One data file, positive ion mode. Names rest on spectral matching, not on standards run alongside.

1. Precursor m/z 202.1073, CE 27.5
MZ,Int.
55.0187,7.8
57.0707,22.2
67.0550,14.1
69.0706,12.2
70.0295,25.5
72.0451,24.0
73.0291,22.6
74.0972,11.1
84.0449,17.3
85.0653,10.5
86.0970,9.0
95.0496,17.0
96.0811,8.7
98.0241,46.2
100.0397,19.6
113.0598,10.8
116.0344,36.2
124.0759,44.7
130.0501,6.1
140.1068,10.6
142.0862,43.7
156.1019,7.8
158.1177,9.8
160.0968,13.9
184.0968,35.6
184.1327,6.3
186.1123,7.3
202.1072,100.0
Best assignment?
Putatively pantothenic acid (C9H17NO5, [M+H-H2O]+): C(O)C(C)(C)C(O)C(=O)NCCC(=O)O.
Assigned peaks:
  202.1072: precursor
  184.0968: C9H14NO3+ (loss of H2O)
  160.0968: C7H14NO3+ (loss of C2H2O)
  156.1019: C8H14NO2+ (loss of CH2O2)
  142.0862: C7H12NO2+ (loss of C2H4O2)
  124.0759: C7H10NO+ (loss of C2H6O3)
  116.0344: C4H6NO3+ (*C(=O)NCCC(=O)O)
  113.0598: C6H9O2+ (loss of C3H7NO2)
  100.0397: C4H6NO2+
  98.0241: C4H4NO2+
  96.0811: C6H10N+
  95.0496: C6H7O+
  86.0970: C5H12N+
  85.0653: C5H9O+
  73.0291: C3H5O2+
  72.0451: C3H6NO+
  70.0295: C3H4NO+
  69.0706: C5H9+
  67.0550: C5H7+
  57.0707: C4H9+
  55.0187: C3H3O+

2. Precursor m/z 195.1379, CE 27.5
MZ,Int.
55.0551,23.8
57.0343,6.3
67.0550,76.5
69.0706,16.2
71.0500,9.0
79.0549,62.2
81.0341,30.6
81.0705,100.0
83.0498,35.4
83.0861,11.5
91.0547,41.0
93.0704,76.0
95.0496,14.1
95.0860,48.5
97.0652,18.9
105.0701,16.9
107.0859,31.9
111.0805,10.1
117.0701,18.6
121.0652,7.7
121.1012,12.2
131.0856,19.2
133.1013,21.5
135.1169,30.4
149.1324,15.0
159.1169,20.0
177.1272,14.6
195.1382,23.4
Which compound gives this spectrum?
Ion formula C12H19O2+; adduct and structure open. Estimated probability 1.00.
Assigned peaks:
  195.1382: precursor
  177.1272: C12H17O+ (loss of H2O)
  159.1169: C12H15+ (loss of 2 H2O)
  149.1324: C11H17+ (loss of CH2O2)
  135.1169: C10H15+ (loss of C2H4O2)
  133.1013: C10H13+ (loss of C2H6O2)
  131.0856: C10H11+ (loss of C2H8O2)
  121.1012: C9H13+ (loss of C3H6O2)
  121.0652: C8H9O+ (loss of C4H10O)
  117.0701: C9H9+ (loss of C3H10O2)
  111.0805: C7H11O+ (loss of C5H8O)
  107.0859: C8H11+ (loss of C4H8O2)
  105.0701: C8H9+ (loss of C4H10O2)
  97.0652: C6H9O+ (loss of C6H10O)
  95.0860: C7H11+
  95.0496: C6H7O+
  93.0704: C7H9+
  91.0547: C7H7+
  83.0861: C6H11+
  83.0498: C5H7O+
  81.0705: C6H9+
  81.0341: C5H5O+
  79.0549: C6H7+
  71.0500: C4H7O+
  69.0706: C5H9+
  67.0550: C5H7+
  57.0343: C3H5O+
  55.0551: C4H7+

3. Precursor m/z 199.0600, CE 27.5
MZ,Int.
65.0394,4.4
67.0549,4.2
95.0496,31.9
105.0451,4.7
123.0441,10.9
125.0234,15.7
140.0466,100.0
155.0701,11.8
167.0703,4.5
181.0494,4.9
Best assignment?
[M+H]+, C9H10O5, c1(OC)cc(C(=O)O)cc(OC)c1O, Syringic acid [level 2] No standard was run, so an isomer is possible.
Assigned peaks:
  181.0494: C9H9O4+ (loss of H2O)
  155.0701: C8H11O3+ (loss of CO2)
  140.0466: C7H8O3+•
  125.0234: C6H5O3+ (loss of C3H6O2)
  123.0441: C7H7O2+ (loss of C2H4O3)
  95.0496: C6H7O+
  67.0549: C5H7+
  65.0394: C5H5+

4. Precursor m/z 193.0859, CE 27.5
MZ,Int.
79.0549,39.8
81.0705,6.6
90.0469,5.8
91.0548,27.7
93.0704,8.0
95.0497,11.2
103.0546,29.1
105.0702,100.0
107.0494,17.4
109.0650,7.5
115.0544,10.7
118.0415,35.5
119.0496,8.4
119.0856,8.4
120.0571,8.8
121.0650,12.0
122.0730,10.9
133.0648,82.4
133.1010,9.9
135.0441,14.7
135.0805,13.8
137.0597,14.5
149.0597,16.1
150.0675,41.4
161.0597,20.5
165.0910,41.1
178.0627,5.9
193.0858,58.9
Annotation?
Ion formula C11H13O3+; adduct and structure open. Estimated probability 1.00.
Assigned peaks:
  193.0858: precursor
  165.0910: C10H13O2+ (loss of CO)
  161.0597: C10H9O2+ (loss of CH4O)
  150.0675: C9H10O2+•
  149.0597: C9H9O2+ (loss of C2H4O)
  137.0597: C8H9O2+ (loss of C3H4O)
  135.0805: C9H11O+ (loss of C2H2O2)
  135.0441: C8H7O2+ (loss of C3H6O)
  133.0648: C9H9O+ (loss of C2H4O2)
  122.0730: C8H10O+•
  121.0650: C8H9O+ (loss of C3H4O2)
  119.0856: C9H11+ (loss of C2H2O3)
  119.0496: C8H7O+ (loss of C3H6O2)
  118.0415: C8H6O+•
  115.0544: C9H7+ (loss of C2H6O3)
  109.0650: C7H9O+ (loss of C4H4O2)
  107.0494: C7H7O+ (loss of C4H6O2)
  105.0702: C8H9+ (loss of C3H4O3)
  103.0546: C8H7+ (loss of C3H6O3)
  95.0497: C6H7O+ (loss of C5H6O2)
  93.0704: C7H9+
  91.0548: C7H7+
  81.0705: C6H9+
  79.0549: C6H7+

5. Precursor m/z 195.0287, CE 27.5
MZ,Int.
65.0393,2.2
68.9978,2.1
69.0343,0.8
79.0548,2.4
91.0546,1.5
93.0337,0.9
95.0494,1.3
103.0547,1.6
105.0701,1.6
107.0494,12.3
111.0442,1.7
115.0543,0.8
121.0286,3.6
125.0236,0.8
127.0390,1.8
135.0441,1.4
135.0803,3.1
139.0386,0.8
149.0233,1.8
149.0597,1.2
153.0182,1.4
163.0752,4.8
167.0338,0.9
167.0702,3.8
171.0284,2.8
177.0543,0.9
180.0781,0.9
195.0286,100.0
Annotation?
C9H7O5+; most likely C9H6O5 as [M+H]+. No structure assigned. Estimated probability 0.94.
Assigned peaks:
  195.0286: precursor
  167.0338: C8H7O4+ (loss of CO)
  153.0182: C7H5O4+ (loss of C2H2O)
  149.0233: C8H5O3+ (loss of CH2O2)
  139.0386: C7H7O3+ (loss of C2O2)
  125.0236: C6H5O3+ (loss of C3H2O2)
  121.0286: C7H5O2+ (loss of C2H2O3)
  111.0442: C6H7O2+ (loss of C3O3)
  107.0494: C7H7O+ (loss of C2O4)
  95.0494: C6H7O+ (loss of C3O4)
  93.0337: C6H5O+
  79.0548: C6H7+
  68.9978: C3HO2+
  65.0393: C5H5+
Ranked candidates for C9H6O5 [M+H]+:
  0.07 O=c1cc(O)oc2cc(O)cc(O)c12
  0.07 4,6,7-trihydroxycoumarin, O=c1cc(O)c2cc(O)c(O)cc2o1
  0.06 3,5,7-trihydroxychromone, O=c1c(O)coc2cc(O)cc(O)c12
  0.80 none of these

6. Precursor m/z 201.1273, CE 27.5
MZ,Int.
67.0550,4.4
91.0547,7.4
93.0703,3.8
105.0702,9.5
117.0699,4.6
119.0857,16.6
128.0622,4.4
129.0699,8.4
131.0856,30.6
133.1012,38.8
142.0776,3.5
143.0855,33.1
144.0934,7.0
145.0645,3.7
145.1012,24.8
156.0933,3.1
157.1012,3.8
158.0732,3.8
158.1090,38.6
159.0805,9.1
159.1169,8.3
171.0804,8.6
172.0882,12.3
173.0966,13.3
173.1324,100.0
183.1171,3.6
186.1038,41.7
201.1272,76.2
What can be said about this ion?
Ion formula C14H17O+; adduct and structure open. Estimated probability 1.00.
Assigned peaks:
  201.1272: precursor
  186.1038: C13H14O+•
  173.1324: C13H17+ (loss of CO)
  173.0966: C12H13O+ (loss of C2H4)
  172.0882: C12H12O+•
  171.0804: C12H11O+ (loss of C2H6)
  159.1169: C12H15+ (loss of C2H2O)
  159.0805: C11H11O+ (loss of C3H6)
  158.1090: C12H14+•
  145.1012: C11H13+ (loss of C3H4O)
  143.0855: C11H11+ (loss of C3H6O)
  133.1012: C10H13+ (loss of C4H4O)
  131.0856: C10H11+ (loss of C4H6O)
  129.0699: C10H9+ (loss of C4H8O)
  119.0857: C9H11+ (loss of C5H6O)
  117.0699: C9H9+ (loss of C5H8O)
  105.0702: C8H9+ (loss of C6H8O)
  91.0547: C7H7+
  67.0550: C5H7+

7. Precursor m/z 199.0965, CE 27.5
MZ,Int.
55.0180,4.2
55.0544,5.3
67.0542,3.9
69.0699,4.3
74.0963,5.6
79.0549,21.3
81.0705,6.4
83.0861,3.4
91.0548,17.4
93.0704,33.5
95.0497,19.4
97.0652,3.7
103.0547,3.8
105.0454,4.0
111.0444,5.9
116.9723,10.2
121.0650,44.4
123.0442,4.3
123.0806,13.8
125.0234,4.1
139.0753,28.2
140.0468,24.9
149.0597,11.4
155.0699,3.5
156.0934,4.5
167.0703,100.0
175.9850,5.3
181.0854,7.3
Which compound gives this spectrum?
C10H15O4+; most likely C10H14O4 as [M+H]+. No structure assigned. Estimated probability 0.97.
Assigned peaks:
  181.0854: C10H13O3+ (loss of H2O)
  167.0703: C9H11O3+ (loss of CH4O)
  149.0597: C9H9O2+ (loss of CH6O2)
  140.0468: C7H8O3+•
  139.0753: C8H11O2+ (loss of C2H4O2)
  125.0234: C6H5O3+ (loss of C4H10O)
  123.0806: C8H11O+ (loss of C2H4O3)
  123.0442: C7H7O2+ (loss of C3H8O2)
  121.0650: C8H9O+ (loss of C2H6O3)
  111.0444: C6H7O2+ (loss of C4H8O2)
  95.0497: C6H7O+
  93.0704: C7H9+
  91.0548: C7H7+
  81.0705: C6H9+
  79.0549: C6H7+
  69.0699: C5H9+
  55.0544: C4H7+
  55.0180: C3H3O+

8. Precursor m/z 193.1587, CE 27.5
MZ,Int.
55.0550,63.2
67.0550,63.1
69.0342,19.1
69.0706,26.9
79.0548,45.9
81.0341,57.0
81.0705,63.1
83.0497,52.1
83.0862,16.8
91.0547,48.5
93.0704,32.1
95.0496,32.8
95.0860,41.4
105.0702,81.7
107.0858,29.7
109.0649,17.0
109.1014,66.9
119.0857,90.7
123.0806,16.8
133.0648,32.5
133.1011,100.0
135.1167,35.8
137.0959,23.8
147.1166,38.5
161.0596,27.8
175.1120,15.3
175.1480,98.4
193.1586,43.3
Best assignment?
Ion formula C13H21O+; adduct and structure open. Estimated probability 1.00.
Assigned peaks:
  193.1586: precursor
  175.1480: C13H19+ (loss of H2O)
  147.1166: C11H15+ (loss of C2H6O)
  137.0959: C9H13O+ (loss of C4H8)
  135.1167: C10H15+ (loss of C3H6O)
  133.1011: C10H13+ (loss of C3H8O)
  123.0806: C8H11O+ (loss of C5H10)
  119.0857: C9H11+ (loss of C4H10O)
  109.1014: C8H13+ (loss of C5H8O)
  109.0649: C7H9O+ (loss of C6H12)
  107.0858: C8H11+ (loss of C5H10O)
  105.0702: C8H9+ (loss of C5H12O)
  95.0860: C7H11+ (loss of C6H10O)
  95.0496: C6H7O+ (loss of C7H14)
  93.0704: C7H9+
  91.0547: C7H7+
  83.0862: C6H11+
  83.0497: C5H7O+
  81.0705: C6H9+
  81.0341: C5H5O+
  79.0548: C6H7+
  69.0706: C5H9+
  69.0342: C4H5O+
  67.0550: C5H7+
  55.0550: C4H7+

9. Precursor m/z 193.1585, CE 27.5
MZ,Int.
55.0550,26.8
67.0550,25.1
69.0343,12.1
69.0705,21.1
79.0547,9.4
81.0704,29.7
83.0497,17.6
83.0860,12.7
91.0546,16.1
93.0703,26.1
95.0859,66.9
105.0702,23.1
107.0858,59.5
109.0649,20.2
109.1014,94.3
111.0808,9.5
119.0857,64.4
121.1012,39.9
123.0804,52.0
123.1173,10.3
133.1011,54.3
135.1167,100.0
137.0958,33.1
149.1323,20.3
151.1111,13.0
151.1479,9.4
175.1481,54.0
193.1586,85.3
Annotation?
Ion formula C13H21O+; adduct and structure open. Estimated probability 1.00.
Assigned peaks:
  193.1586: precursor
  175.1481: C13H19+ (loss of H2O)
  151.1479: C11H19+ (loss of C2H2O)
  151.1111: C10H15O+ (loss of C3H6)
  149.1323: C11H17+ (loss of C2H4O)
  137.0958: C9H13O+ (loss of C4H8)
  135.1167: C10H15+ (loss of C3H6O)
  133.1011: C10H13+ (loss of C3H8O)
  123.1173: C9H15+ (loss of C4H6O)
  123.0804: C8H11O+ (loss of C5H10)
  121.1012: C9H13+ (loss of C4H8O)
  119.0857: C9H11+ (loss of C4H10O)
  111.0808: C7H11O+ (loss of C6H10)
  109.1014: C8H13+ (loss of C5H8O)
  109.0649: C7H9O+ (loss of C6H12)
  107.0858: C8H11+ (loss of C5H10O)
  105.0702: C8H9+ (loss of C5H12O)
  95.0859: C7H11+ (loss of C6H10O)
  93.0703: C7H9+
  91.0546: C7H7+
  83.0860: C6H11+
  83.0497: C5H7O+
  81.0704: C6H9+
  79.0547: C6H7+
  69.0705: C5H9+
  69.0343: C4H5O+
  67.0550: C5H7+
  55.0550: C4H7+
Ranked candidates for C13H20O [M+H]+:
  0.12 Ionone, CC(=O)C=CC1C(C)=CCCC1(C)C
  0.88 none of these

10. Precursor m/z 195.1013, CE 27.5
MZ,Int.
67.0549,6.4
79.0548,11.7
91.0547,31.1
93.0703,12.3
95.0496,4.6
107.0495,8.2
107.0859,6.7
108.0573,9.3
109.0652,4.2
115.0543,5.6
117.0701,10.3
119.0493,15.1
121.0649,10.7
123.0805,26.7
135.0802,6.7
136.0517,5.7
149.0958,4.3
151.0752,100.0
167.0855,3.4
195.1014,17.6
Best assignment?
C11H15O3+; most likely C11H14O3 as [M+H]+. No structure assigned. Estimated probability 0.78.
Assigned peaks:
  195.1014: precursor
  151.0752: C9H11O2+ (loss of C2H4O)
  149.0958: C10H13O+ (loss of CH2O2)
  135.0802: C9H11O+ (loss of C2H4O2)
  123.0805: C8H11O+ (loss of C3H4O2)
  121.0649: C8H9O+ (loss of C3H6O2)
  119.0493: C8H7O+ (loss of C3H8O2)
  117.0701: C9H9+ (loss of C2H6O3)
  115.0543: C9H7+ (loss of C2H8O3)
  109.0652: C7H9O+ (loss of C4H6O2)
  107.0859: C8H11+ (loss of C3H4O3)
  107.0495: C7H7O+ (loss of C4H8O2)
  95.0496: C6H7O+
  93.0703: C7H9+
  91.0547: C7H7+
  79.0548: C6H7+
  67.0549: C5H7+

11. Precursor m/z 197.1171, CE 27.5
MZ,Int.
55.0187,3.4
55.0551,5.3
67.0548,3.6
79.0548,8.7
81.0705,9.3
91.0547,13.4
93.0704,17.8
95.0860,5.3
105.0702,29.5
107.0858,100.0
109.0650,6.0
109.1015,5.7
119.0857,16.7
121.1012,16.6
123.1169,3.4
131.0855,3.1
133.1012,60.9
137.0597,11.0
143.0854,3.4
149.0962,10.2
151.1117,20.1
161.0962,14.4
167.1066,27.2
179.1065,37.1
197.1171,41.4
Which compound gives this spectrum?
Formula C11H16O3, ion [M+H]+. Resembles Loliolide (CC1(C)CC(O)CC2(C)OC(=O)C=C12) but not peak for peak; possibly an isomer.
Assigned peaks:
  197.1171: precursor
  179.1065: C11H15O2+ (loss of H2O)
  161.0962: C11H13O+ (loss of 2 H2O)
  151.1117: C10H15O+ (loss of CH2O2)
  143.0854: C11H11+ (loss of 3 H2O)
  137.0597: C8H9O2+ (loss of C3H8O)
  133.1012: C10H13+ (loss of CH2O2 + H2O)
  131.0855: C10H11+ (loss of CH6O3)
  123.1169: C9H15+ (loss of C2H2O3)
  119.0857: C9H11+ (loss of C2H6O3)
  109.1015: C8H13+ (loss of C3H4O3)
  109.0650: C7H9O+ (loss of C4H8O2)
  107.0858: C8H11+ (loss of C3H6O3)
  105.0702: C8H9+ (loss of C3H8O3)
  95.0860: C7H11+
  93.0704: C7H9+
  91.0547: C7H7+
  81.0705: C6H9+
  79.0548: C6H7+

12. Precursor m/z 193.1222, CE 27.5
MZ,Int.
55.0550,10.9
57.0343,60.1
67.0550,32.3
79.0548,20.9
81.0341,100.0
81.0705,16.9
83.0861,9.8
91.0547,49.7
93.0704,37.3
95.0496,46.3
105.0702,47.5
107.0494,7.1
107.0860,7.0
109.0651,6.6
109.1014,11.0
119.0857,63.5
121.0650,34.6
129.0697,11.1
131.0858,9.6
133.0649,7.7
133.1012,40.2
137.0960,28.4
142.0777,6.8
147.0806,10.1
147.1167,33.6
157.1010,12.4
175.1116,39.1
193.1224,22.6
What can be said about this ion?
Ion formula C12H17O2+; adduct and structure open. Estimated probability 1.00.
Assigned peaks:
  193.1224: precursor
  175.1116: C12H15O+ (loss of H2O)
  157.1010: C12H13+ (loss of 2 H2O)
  147.1167: C11H15+ (loss of CH2O2)
  147.0806: C10H11O+ (loss of C2H6O)
  137.0960: C9H13O+ (loss of C3H4O)
  133.1012: C10H13+ (loss of C2H4O2)
  133.0649: C9H9O+ (loss of C3H8O)
  131.0858: C10H11+ (loss of C2H6O2)
  129.0697: C10H9+ (loss of C2H8O2)
  121.0650: C8H9O+ (loss of C4H8O)
  119.0857: C9H11+ (loss of C3H6O2)
  109.1014: C8H13+ (loss of C4H4O2)
  109.0651: C7H9O+ (loss of C5H8O)
  107.0860: C8H11+ (loss of C4H6O2)
  107.0494: C7H7O+ (loss of C5H10O)
  105.0702: C8H9+ (loss of C4H8O2)
  95.0496: C6H7O+ (loss of C6H10O)
  93.0704: C7H9+
  91.0547: C7H7+
  83.0861: C6H11+
  81.0705: C6H9+
  81.0341: C5H5O+
  79.0548: C6H7+
  67.0550: C5H7+
  57.0343: C3H5O+
  55.0550: C4H7+
Ranked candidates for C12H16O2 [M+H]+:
  0.11 CCC(=O)C=CC=CC=CC(=O)CC (in silico)
  0.89 none of these

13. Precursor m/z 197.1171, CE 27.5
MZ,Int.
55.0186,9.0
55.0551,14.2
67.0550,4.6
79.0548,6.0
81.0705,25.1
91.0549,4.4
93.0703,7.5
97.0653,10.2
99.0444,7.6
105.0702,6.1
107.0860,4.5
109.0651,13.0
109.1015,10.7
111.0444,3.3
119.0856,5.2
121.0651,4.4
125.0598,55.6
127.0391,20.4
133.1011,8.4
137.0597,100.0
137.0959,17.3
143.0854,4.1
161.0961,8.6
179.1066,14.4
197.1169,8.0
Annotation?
C11H17O3+; most likely C11H16O3 as [M+H]+. No structure assigned. Estimated probability 0.79.
Assigned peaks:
  197.1169: precursor
  179.1066: C11H15O2+ (loss of H2O)
  161.0961: C11H13O+ (loss of 2 H2O)
  143.0854: C11H11+ (loss of 3 H2O)
  137.0959: C9H13O+ (loss of C2H4O2)
  137.0597: C8H9O2+ (loss of C3H8O)
  133.1011: C10H13+ (loss of CH2O2 + H2O)
  127.0391: C6H7O3+ (loss of C5H10)
  125.0598: C7H9O2+ (loss of C4H8O)
  121.0651: C8H9O+ (loss of C3H8O2)
  119.0856: C9H11+ (loss of C2H6O3)
  109.1015: C8H13+ (loss of C3H4O3)
  109.0651: C7H9O+ (loss of C4H8O2)
  107.0860: C8H11+ (loss of C3H6O3)
  105.0702: C8H9+ (loss of C3H8O3)
  99.0444: C5H7O2+ (loss of C6H10O)
  97.0653: C6H9O+
  93.0703: C7H9+
  91.0549: C7H7+
  81.0705: C6H9+
  79.0548: C6H7+
  67.0550: C5H7+
  55.0551: C4H7+
  55.0186: C3H3O+

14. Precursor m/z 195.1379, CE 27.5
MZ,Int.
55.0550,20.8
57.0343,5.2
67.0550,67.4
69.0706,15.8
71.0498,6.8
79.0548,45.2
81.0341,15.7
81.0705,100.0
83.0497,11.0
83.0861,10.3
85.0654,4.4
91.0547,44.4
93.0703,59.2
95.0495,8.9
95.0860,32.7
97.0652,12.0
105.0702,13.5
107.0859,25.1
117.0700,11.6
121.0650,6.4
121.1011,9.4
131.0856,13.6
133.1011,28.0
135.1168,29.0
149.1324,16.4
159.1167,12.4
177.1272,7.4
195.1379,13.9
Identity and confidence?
Ion formula C12H19O2+; adduct and structure open. Estimated probability 1.00.
Assigned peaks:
  195.1379: precursor
  177.1272: C12H17O+ (loss of H2O)
  159.1167: C12H15+ (loss of 2 H2O)
  149.1324: C11H17+ (loss of CH2O2)
  135.1168: C10H15+ (loss of C2H4O2)
  133.1011: C10H13+ (loss of C2H6O2)
  131.0856: C10H11+ (loss of C2H8O2)
  121.1011: C9H13+ (loss of C3H6O2)
  121.0650: C8H9O+ (loss of C4H10O)
  117.0700: C9H9+ (loss of C3H10O2)
  107.0859: C8H11+ (loss of C4H8O2)
  105.0702: C8H9+ (loss of C4H10O2)
  97.0652: C6H9O+ (loss of C6H10O)
  95.0860: C7H11+
  95.0495: C6H7O+
  93.0703: C7H9+
  91.0547: C7H7+
  85.0654: C5H9O+
  83.0861: C6H11+
  83.0497: C5H7O+
  81.0705: C6H9+
  81.0341: C5H5O+
  79.0548: C6H7+
  71.0498: C4H7O+
  69.0706: C5H9+
  67.0550: C5H7+
  57.0343: C3H5O+
  55.0550: C4H7+

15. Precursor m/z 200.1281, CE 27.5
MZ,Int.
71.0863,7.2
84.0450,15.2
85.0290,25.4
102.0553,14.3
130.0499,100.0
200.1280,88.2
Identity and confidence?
Ion formula C10H18NO3+; adduct and structure open. Estimated probability 0.98.
Assigned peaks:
  200.1280: precursor
  130.0499: C5H8NO3+ (loss of C5H10)
  102.0553: C4H8NO2+ (loss of C6H10O)
  85.0290: C4H5O2+
  84.0450: C4H6NO+
  71.0863: C5H11+

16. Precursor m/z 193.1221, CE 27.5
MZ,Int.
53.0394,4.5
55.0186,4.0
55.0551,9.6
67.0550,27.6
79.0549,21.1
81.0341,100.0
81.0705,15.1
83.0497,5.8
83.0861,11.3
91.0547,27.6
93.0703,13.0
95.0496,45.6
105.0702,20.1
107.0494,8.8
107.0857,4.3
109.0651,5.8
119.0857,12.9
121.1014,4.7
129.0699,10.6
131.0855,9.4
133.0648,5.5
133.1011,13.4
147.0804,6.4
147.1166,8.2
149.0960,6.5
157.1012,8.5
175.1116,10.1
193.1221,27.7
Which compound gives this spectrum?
Ion formula C12H17O2+; adduct and structure open. Estimated probability 1.00.
Assigned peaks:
  193.1221: precursor
  175.1116: C12H15O+ (loss of H2O)
  157.1012: C12H13+ (loss of 2 H2O)
  149.0960: C10H13O+ (loss of C2H4O)
  147.1166: C11H15+ (loss of CH2O2)
  147.0804: C10H11O+ (loss of C2H6O)
  133.1011: C10H13+ (loss of C2H4O2)
  133.0648: C9H9O+ (loss of C3H8O)
  131.0855: C10H11+ (loss of C2H6O2)
  129.0699: C10H9+ (loss of C2H8O2)
  121.1014: C9H13+ (loss of C3H4O2)
  119.0857: C9H11+ (loss of C3H6O2)
  109.0651: C7H9O+ (loss of C5H8O)
  107.0857: C8H11+ (loss of C4H6O2)
  107.0494: C7H7O+ (loss of C5H10O)
  105.0702: C8H9+ (loss of C4H8O2)
  95.0496: C6H7O+ (loss of C6H10O)
  93.0703: C7H9+
  91.0547: C7H7+
  83.0861: C6H11+
  83.0497: C5H7O+
  81.0705: C6H9+
  81.0341: C5H5O+
  79.0549: C6H7+
  67.0550: C5H7+
  55.0551: C4H7+
  55.0186: C3H3O+
  53.0394: C4H5+

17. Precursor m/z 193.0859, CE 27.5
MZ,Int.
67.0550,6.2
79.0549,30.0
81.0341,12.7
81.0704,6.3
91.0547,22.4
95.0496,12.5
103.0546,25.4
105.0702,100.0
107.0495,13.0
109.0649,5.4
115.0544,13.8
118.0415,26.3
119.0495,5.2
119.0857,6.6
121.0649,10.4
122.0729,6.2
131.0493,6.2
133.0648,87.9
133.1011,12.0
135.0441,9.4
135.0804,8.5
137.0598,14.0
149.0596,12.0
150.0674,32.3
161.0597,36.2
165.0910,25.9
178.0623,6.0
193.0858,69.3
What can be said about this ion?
Ion formula C11H13O3+; adduct and structure open. Estimated probability 1.00.
Assigned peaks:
  193.0858: precursor
  165.0910: C10H13O2+ (loss of CO)
  161.0597: C10H9O2+ (loss of CH4O)
  150.0674: C9H10O2+•
  149.0596: C9H9O2+ (loss of C2H4O)
  137.0598: C8H9O2+ (loss of C3H4O)
  135.0804: C9H11O+ (loss of C2H2O2)
  135.0441: C8H7O2+ (loss of C3H6O)
  133.0648: C9H9O+ (loss of C2H4O2)
  131.0493: C9H7O+ (loss of C2H6O2)
  121.0649: C8H9O+ (loss of C3H4O2)
  119.0857: C9H11+ (loss of C2H2O3)
  119.0495: C8H7O+ (loss of C3H6O2)
  118.0415: C8H6O+•
  115.0544: C9H7+ (loss of C2H6O3)
  109.0649: C7H9O+ (loss of C4H4O2)
  107.0495: C7H7O+ (loss of C4H6O2)
  105.0702: C8H9+ (loss of C3H4O3)
  103.0546: C8H7+ (loss of C3H6O3)
  95.0496: C6H7O+ (loss of C5H6O2)
  91.0547: C7H7+
  81.0704: C6H9+
  81.0341: C5H5O+
  79.0549: C6H7+
  67.0550: C5H7+

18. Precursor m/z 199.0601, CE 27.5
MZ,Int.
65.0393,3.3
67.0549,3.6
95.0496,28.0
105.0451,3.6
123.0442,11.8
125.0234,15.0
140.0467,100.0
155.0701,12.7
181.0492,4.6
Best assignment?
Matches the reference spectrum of Syringic acid. Formula C9H10O5, ion [M+H]+, structure COc1cc(C(=O)O)cc(OC)c1O.
Assigned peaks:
  181.0492: C9H9O4+ (loss of H2O)
  155.0701: C8H11O3+ (loss of CO2)
  140.0467: C7H8O3+•
  125.0234: C6H5O3+ (loss of C3H6O2)
  123.0442: C7H7O2+ (loss of C2H4O3)
  95.0496: C6H7O+
  67.0549: C5H7+
  65.0393: C5H5+

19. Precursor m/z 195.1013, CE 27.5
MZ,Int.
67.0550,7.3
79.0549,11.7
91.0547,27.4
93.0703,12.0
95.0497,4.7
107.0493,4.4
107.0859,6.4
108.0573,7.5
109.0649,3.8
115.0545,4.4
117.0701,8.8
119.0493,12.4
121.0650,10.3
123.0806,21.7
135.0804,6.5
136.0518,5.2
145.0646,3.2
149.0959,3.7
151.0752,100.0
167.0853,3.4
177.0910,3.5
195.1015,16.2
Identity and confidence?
C11H15O3+; most likely C11H14O3 as [M+H]+. No structure assigned. Estimated probability 0.79.
Assigned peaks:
  195.1015: precursor
  151.0752: C9H11O2+ (loss of C2H4O)
  135.0804: C9H11O+ (loss of C2H4O2)
  123.0806: C8H11O+ (loss of C3H4O2)
  121.0650: C8H9O+ (loss of C3H6O2)
  119.0493: C8H7O+ (loss of C3H8O2)
  117.0701: C9H9+ (loss of C2H6O3)
  115.0545: C9H7+ (loss of C2H8O3)
  107.0859: C8H11+ (loss of C3H4O3)
  107.0493: C7H7O+ (loss of C4H8O2)
  95.0497: C6H7O+
  93.0703: C7H9+
  91.0547: C7H7+
  79.0549: C6H7+
  67.0550: C5H7+

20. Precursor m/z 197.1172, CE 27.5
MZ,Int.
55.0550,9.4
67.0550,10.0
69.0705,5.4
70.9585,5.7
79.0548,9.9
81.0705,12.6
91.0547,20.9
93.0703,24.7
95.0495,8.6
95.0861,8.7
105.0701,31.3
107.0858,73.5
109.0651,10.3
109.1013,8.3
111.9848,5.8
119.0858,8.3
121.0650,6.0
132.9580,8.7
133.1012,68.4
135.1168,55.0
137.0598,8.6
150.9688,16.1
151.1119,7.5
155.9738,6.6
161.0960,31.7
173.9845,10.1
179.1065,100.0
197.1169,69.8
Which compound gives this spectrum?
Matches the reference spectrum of Loliolide. Formula C11H16O3, ion [M+H]+, structure CC1(C)CC(O)CC2(C)OC(=O)C=C12.
Assigned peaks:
  197.1169: precursor
  179.1065: C11H15O2+ (loss of H2O)
  161.0960: C11H13O+ (loss of 2 H2O)
  151.1119: C10H15O+ (loss of CH2O2)
  137.0598: C8H9O2+ (loss of C3H8O)
  135.1168: C10H15+ (loss of CH2O3)
  133.1012: C10H13+ (loss of CH2O2 + H2O)
  121.0650: C8H9O+ (loss of C3H8O2)
  119.0858: C9H11+ (loss of C2H6O3)
  109.1013: C8H13+ (loss of C3H4O3)
  109.0651: C7H9O+ (loss of C4H8O2)
  107.0858: C8H11+ (loss of C3H6O3)
  105.0701: C8H9+ (loss of C3H8O3)
  95.0861: C7H11+
  95.0495: C6H7O+
  93.0703: C7H9+
  91.0547: C7H7+
  81.0705: C6H9+
  79.0548: C6H7+

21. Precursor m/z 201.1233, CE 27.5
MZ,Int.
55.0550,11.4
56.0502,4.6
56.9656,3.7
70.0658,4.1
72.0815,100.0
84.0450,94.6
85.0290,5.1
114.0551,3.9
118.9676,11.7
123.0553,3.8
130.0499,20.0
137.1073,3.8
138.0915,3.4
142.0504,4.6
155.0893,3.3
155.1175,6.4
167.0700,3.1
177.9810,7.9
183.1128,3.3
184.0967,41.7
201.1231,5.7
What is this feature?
C9H17N2O3+; most likely C9H16N2O3 as [M+H]+. No structure assigned. Class: Carboxylic acids and derivatives. Estimated probability 0.71.
Assigned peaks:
  201.1231: precursor
  184.0967: C9H14NO3+ (loss of NH3)
  155.1175: C8H15N2O+ (loss of CH2O2)
  142.0504: C6H8NO3+ (loss of C3H9N)
  130.0499: C5H8NO3+ (loss of C4H9N)
  85.0290: C4H5O2+
  84.0450: C4H6NO+
  72.0815: C4H10N+
  70.0658: C4H8N+
  56.0502: C3H6N+
  55.0550: C4H7+
Ranked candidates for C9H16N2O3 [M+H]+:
  0.19 2-amino-5-oxo-5-pyrrolidin-1-ylpentanoic acid, NC(CCC(=O)N1CCCC1)C(=O)O (in silico)
  0.81 none of these

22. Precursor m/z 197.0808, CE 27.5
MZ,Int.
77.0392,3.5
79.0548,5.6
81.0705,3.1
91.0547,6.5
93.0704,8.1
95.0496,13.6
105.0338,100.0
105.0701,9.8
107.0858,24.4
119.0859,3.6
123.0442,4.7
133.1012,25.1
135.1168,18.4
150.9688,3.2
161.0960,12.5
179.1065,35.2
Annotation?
C10H13O4+; most likely C10H12O4 as [M+H]+. No structure assigned. Class: Benzene and substituted derivatives. Estimated probability 1.00.
Assigned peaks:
  123.0442: C7H7O2+ (loss of C3H6O2)
  107.0858: C8H11+ (loss of C2H2O4)
  105.0701: C8H9+ (loss of C2H4O4)
  105.0338: C7H5O+ (loss of C3H8O3)
  95.0496: C6H7O+
  93.0704: C7H9+
  91.0547: C7H7+
  79.0548: C6H7+
Ranked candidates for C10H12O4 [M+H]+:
  0.22 2,3-dihydroxypropyl benzoate, O=C(OCC(O)CO)c1ccccc1
  0.78 none of these

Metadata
Study organism: Stachyurus yunnanensis
Mass spectrometer: Q Exactive
Title: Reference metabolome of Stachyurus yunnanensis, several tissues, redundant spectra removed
